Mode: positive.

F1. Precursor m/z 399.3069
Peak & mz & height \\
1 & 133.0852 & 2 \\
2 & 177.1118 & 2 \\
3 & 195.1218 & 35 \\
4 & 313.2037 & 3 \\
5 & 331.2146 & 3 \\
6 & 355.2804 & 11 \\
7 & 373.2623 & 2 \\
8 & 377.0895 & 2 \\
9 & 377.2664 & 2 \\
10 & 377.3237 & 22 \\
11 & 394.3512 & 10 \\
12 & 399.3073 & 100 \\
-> C21H44NaO5+; most likely C21H44O5 as [M+Na]+. No structure assigned. Another ion of the same compound would help confirm this. Retention 2.2 min.
Fragment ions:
- m/z 399.3073 C21H44NaO5+ precursor
- m/z 355.2804 C19H40NaO4+ loss of C2H4O
- m/z 195.1218 C8H19O5+

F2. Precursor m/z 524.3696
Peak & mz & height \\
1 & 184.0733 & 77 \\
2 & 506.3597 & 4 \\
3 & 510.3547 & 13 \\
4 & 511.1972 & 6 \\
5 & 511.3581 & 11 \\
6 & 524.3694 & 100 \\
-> The ion is C26H55NO7P+. Retention 2.2 min.
Fragment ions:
- m/z 524.3694 C26H55NO7P+ precursor
- m/z 510.3547 C25H53NO7P+ loss of CH2
- m/z 506.3597 C26H53NO6P+ loss of H2O
- m/z 184.0733 C5H15NO4P+

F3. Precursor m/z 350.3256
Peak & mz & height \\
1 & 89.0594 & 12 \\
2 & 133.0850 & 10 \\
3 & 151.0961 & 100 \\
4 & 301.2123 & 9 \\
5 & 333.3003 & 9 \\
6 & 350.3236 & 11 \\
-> C19H44NO4+; most likely C19H40O4 as [M+NH4]+. No structure assigned. Retention 2.3 min.
Possible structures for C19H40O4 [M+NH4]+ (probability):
- 2-[2-(2-tridecoxyethoxy)ethoxy]ethanol, CCCCCCCCCCCCCOCCOCCOCCO, p=0.50
- something else, p=0.50
Fragment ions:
- m/z 350.3236 C19H44NO4+ precursor
- m/z 333.3003 C19H41O4+ loss of NH3
- m/z 151.0961 C6H15O4+

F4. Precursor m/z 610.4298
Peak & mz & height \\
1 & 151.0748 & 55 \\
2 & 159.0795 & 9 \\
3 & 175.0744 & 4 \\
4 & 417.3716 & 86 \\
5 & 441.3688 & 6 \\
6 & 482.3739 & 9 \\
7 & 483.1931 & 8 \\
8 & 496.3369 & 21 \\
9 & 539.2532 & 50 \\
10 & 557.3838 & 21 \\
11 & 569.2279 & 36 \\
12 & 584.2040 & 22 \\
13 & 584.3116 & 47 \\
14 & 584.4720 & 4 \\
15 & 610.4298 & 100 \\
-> C34H60NO8+; most likely C34H56O8 as [M+NH4]+. No structure assigned. Retention 3.0 min.
Possible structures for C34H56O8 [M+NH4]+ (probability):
- Cc1c(OC2OC(C(=O)O)C(O)C(O)C2O)cc2c(c1C)OC(C)(CCCC(C)CCCC(C)CCCC(C)C)CC2 (in silico), p=0.12
- something else, p=0.88
Fragment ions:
- m/z 610.4298 C34H60NO8+ precursor
- m/z 557.3838 C34H53O6+ loss of 2 H2O + NH3
- m/z 441.3688 C30H49O2+
- m/z 417.3716 C28H49O2+
- m/z 175.0744 C11H11O2+
- m/z 159.0795 C11H11O+
- m/z 151.0748 C9H11O2+

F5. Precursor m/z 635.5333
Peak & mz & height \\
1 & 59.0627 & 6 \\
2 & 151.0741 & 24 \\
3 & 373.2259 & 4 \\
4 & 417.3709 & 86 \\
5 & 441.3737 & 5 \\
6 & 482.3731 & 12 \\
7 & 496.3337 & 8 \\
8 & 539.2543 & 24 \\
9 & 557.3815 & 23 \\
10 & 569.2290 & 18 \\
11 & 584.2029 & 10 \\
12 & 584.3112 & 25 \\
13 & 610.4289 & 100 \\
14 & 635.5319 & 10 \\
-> No confident match or formula. Retention 3.0 min.

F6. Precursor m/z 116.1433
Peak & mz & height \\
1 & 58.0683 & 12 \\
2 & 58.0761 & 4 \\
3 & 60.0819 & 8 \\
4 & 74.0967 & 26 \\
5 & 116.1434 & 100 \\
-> C7H18N+; most likely C7H17N as [M+H]+. No structure assigned. Retention 3.5 min.
Fragment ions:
- m/z 116.1434 C7H18N+ precursor
- m/z 74.0967 C4H12N+ loss of C3H6
- m/z 60.0819 C3H10N+ loss of C4H8

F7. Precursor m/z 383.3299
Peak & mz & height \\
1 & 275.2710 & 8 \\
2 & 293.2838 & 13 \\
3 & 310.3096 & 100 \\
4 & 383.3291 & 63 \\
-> No annotation. Retention 3.6 min.

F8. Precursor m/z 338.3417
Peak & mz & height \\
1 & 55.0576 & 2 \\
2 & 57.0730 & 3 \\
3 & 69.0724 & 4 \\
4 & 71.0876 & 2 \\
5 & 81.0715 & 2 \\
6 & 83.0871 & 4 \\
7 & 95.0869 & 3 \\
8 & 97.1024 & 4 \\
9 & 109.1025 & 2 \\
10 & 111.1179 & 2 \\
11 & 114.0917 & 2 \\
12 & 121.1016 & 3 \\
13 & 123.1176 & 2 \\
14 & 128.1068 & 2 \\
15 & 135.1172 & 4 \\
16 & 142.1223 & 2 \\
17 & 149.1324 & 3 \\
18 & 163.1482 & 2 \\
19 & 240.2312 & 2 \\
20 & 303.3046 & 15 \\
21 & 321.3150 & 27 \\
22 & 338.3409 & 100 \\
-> The ion is C22H44NO+. Retention 4.5 min.
Fragment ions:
- m/z 338.3409 C22H44NO+ precursor
- m/z 321.3150 C22H41O+ loss of NH3
- m/z 303.3046 C22H39+ loss of H2O + NH3
- m/z 240.2312 C15H30NO+ loss of C7H14
- m/z 163.1482 C12H19+
- m/z 149.1324 C11H17+
- m/z 142.1223 C8H16NO+
- m/z 135.1172 C10H15+
- m/z 128.1068 C7H14NO+
- m/z 123.1176 C9H15+
- m/z 121.1016 C9H13+
- m/z 114.0917 C6H12NO+
- m/z 111.1179 C8H15+

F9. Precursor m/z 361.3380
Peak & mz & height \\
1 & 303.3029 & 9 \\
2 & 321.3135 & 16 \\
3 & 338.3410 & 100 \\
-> Unknown. Retention 4.6 min.

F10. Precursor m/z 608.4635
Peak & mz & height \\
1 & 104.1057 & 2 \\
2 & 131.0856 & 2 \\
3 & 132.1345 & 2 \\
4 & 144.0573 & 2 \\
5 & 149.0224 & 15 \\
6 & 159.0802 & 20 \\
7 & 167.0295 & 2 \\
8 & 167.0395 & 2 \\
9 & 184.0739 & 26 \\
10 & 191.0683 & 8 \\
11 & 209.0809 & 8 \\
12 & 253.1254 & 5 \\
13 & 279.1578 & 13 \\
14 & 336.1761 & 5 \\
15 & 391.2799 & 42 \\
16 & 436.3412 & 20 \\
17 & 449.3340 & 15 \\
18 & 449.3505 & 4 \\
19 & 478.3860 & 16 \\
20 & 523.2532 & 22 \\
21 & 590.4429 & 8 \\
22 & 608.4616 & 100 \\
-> Level 3: LPC 24:0 | C32H66NO7P | [M+H]+. Retention 5.4 min.
Fragment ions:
- m/z 608.4616 C32H67NO7P+ precursor
- m/z 279.1578 C16H23O4+
- m/z 209.0809 C11H13O4+
- m/z 159.0802 C11H11O+
- m/z 149.0224 C8H5O3+
- m/z 131.0856 C10H11+
- m/z 104.1057 C5H14NO+

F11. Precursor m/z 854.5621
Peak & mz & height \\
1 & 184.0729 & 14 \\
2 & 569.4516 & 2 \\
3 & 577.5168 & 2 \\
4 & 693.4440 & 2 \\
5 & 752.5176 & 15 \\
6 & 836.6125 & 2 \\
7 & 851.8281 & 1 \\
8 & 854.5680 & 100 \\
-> [M+H]+ of PC 42:10, C50H80NO8P (rule-based lipid annotation). Retention 5.8 min.
Fragment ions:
- m/z 854.5680 C50H81NO8P+ precursor
- m/z 693.4440 C39H66O8P+
- m/z 577.5168 C37H69O4+
- m/z 184.0729 C5H15NO4P+

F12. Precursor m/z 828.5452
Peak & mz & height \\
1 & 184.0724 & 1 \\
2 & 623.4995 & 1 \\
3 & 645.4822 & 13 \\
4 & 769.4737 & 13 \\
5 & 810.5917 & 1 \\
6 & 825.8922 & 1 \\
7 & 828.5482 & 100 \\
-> C46H80NNaO8P+; most likely C46H80NO8P as [M+Na]+. No structure assigned. Retention 6.1 min.
Fragment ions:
- m/z 828.5482 C46H80NNaO8P+ precursor
- m/z 769.4737 C43H71NaO8P+ loss of C3H9N

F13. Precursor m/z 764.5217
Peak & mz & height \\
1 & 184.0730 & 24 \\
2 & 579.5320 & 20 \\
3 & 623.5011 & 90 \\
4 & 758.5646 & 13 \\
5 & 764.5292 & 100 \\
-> Formula only (level 4): ion C43H75NO8P+; adduct uncertain. Retention 6.3 min.
Fragment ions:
- m/z 764.5292 C43H75NO8P+ precursor
- m/z 579.5320 C37H71O4+
- m/z 184.0730 C5H15NO4P+

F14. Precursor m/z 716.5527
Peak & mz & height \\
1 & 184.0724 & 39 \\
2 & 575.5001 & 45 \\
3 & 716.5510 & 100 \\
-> [M+H]+ of PC O-32:2, C40H78NO7P (rule-based lipid annotation). Retention 6.7 min.
Fragment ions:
- m/z 716.5510 C40H79NO7P+ precursor
- m/z 575.5001 C37H67O4+
- m/z 184.0724 C5H15NO4P+

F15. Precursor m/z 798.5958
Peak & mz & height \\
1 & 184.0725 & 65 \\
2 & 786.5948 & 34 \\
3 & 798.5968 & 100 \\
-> The ion is C45H85NO8P+. Retention 7.0 min.
Fragment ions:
- m/z 798.5968 C45H85NO8P+ precursor
- m/z 184.0725 C5H15NO4P+

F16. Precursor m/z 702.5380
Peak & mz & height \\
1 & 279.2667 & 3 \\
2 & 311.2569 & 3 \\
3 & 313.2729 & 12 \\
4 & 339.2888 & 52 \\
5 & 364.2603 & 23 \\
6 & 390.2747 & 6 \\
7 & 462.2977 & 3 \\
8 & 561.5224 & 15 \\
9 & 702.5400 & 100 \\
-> The ion is C39H77NO7P+. Retention 7.3 min.
Fragment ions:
- m/z 702.5400 C39H77NO7P+ precursor
- m/z 561.5224 C37H69O3+
- m/z 462.2977 C23H45NO6P+
- m/z 390.2747 C20H41NO4P+
- m/z 339.2888 C21H39O3+
- m/z 313.2729 C19H37O3+
- m/z 311.2569 C19H35O3+
- m/z 279.2667 C19H35O+

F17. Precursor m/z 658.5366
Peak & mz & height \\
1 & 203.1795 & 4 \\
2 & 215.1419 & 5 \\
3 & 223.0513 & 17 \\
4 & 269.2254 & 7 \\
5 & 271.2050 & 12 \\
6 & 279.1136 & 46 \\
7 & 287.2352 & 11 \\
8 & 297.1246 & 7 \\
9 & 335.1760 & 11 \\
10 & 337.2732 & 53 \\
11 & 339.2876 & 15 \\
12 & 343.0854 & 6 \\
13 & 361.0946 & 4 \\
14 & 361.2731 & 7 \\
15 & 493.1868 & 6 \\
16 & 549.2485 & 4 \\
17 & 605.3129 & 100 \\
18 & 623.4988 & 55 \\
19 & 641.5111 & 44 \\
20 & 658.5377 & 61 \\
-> Lipid: DG 38:6 (C41H68O5, [M+NH4]+). Retention 7.3 min.
Fragment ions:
- m/z 658.5377 C41H72NO5+ precursor
- m/z 641.5111 C41H69O5+ loss of NH3
- m/z 623.4988 C41H67O4+ loss of H2O + NH3
- m/z 361.2731 C23H37O3+
- m/z 339.2876 C21H39O3+
- m/z 337.2732 C21H37O3+
- m/z 287.2352 C20H31O+
- m/z 271.2050 C19H27O+
- m/z 269.2254 C20H29+
- m/z 215.1419 C15H19O+
- m/z 203.1795 C15H23+

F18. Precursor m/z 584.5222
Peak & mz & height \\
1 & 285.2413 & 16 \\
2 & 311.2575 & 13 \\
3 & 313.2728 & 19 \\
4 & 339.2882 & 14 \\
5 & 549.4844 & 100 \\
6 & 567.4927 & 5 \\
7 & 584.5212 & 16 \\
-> C35H70NO5+; most likely C35H66O5 as [M+NH4]+. No structure assigned. Class: Glycerolipids. Retention 7.5 min.
Fragment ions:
- m/z 584.5212 C35H70NO5+ precursor
- m/z 549.4844 C35H65O4+ loss of H2O + NH3
- m/z 339.2882 C21H39O3+
- m/z 313.2728 C19H37O3+
- m/z 311.2575 C19H35O3+
- m/z 285.2413 C17H33O3+

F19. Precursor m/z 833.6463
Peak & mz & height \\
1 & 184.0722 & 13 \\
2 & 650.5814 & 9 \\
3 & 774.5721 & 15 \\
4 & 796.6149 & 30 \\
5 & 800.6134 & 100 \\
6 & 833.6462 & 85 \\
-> Lipid SM 42:3;O2 (C47H91N2O6P, [M+Na]+); chains and positions are not fixed. Retention 7.5 min.
Fragment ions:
- m/z 833.6462 C47H91N2NaO6P+ precursor
- m/z 774.5721 C44H82NNaO6P+ loss of C3H9N

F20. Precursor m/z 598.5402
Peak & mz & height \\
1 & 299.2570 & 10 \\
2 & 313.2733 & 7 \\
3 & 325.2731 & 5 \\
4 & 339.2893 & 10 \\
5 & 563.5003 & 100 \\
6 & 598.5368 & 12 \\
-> C36H72NO5+; most likely C36H68O5 as [M+NH4]+. No structure assigned. Retention 7.8 min.
Fragment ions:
- m/z 598.5368 C36H72NO5+ precursor
- m/z 563.5003 C36H67O4+ loss of H2O + NH3
- m/z 339.2893 C21H39O3+
- m/z 325.2731 C20H37O3+
- m/z 313.2733 C19H37O3+
- m/z 299.2570 C18H35O3+

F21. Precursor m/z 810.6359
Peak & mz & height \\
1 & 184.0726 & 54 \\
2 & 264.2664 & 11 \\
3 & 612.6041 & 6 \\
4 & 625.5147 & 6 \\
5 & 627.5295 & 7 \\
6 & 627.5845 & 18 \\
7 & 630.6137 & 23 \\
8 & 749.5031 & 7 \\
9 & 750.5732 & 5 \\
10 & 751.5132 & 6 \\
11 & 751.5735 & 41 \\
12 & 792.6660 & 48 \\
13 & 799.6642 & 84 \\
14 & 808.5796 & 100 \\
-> Level 4: C47H89NO7P+. Retention 7.9 min.
Fragment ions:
- m/z 750.5732 C44H81NO6P+ loss of C3H8O
- m/z 627.5295 C41H71O4+
- m/z 625.5147 C34H74O7P+
- m/z 264.2664 C18H34N+
- m/z 184.0726 C5H15NO4P+

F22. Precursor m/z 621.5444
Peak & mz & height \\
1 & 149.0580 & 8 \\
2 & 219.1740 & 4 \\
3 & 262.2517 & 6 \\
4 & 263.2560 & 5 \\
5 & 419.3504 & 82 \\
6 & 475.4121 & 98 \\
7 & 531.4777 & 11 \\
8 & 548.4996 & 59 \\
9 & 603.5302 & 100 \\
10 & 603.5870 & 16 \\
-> C39H73O5+; most likely C39H72O5 as [M+H]+. No structure assigned. Class: Glycerolipids. Retention 8.2 min.
Fragment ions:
- m/z 603.5302 C39H71O4+ loss of H2O
- m/z 531.4777 C35H63O3+ loss of C4H10O2
- m/z 475.4121 C31H55O3+
- m/z 419.3504 C27H47O3+
- m/z 219.1740 C15H23O+

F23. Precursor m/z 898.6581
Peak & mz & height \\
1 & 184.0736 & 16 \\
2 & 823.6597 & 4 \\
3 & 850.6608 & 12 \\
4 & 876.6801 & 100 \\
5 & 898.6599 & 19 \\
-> No confident match or formula. Retention 8.3 min.

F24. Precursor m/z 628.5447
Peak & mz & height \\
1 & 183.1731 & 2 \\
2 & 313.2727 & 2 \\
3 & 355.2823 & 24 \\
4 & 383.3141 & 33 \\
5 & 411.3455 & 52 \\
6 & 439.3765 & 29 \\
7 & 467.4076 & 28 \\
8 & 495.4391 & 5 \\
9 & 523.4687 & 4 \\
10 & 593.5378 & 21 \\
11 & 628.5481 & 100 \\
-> The ion is C37H74NO6+. Retention 8.3 min.
Fragment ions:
- m/z 628.5481 C37H74NO6+ precursor
- m/z 523.4687 C33H63O4+
- m/z 495.4391 C31H59O4+
- m/z 467.4076 C29H55O4+
- m/z 439.3765 C27H51O4+
- m/z 411.3455 C25H47O4+
- m/z 383.3141 C23H43O4+
- m/z 355.2823 C21H39O4+
- m/z 313.2727 C19H37O3+
- m/z 183.1731 C12H23O+

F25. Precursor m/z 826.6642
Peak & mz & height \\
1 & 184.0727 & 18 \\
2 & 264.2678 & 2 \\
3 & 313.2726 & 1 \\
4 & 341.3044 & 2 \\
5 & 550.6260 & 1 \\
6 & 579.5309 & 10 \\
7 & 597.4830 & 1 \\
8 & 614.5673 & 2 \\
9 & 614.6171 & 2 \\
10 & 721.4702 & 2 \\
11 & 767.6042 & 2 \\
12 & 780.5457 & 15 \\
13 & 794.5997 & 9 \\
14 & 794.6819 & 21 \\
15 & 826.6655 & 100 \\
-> ether phosphatidylcholine; PC O-40:3; C48H92NO7P; [M+H]+. Retention 8.4 min.
Fragment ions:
- m/z 826.6655 C48H93NO7P+ precursor
- m/z 597.4830 C32H70O7P+
- m/z 579.5309 C37H71O4+
- m/z 550.6260 C38H80N+
- m/z 341.3044 C21H41O3+
- m/z 313.2726 C19H37O3+
- m/z 264.2678 C18H34N+
- m/z 184.0727 C5H15NO4P+

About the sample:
Run type: pooled QC
Title: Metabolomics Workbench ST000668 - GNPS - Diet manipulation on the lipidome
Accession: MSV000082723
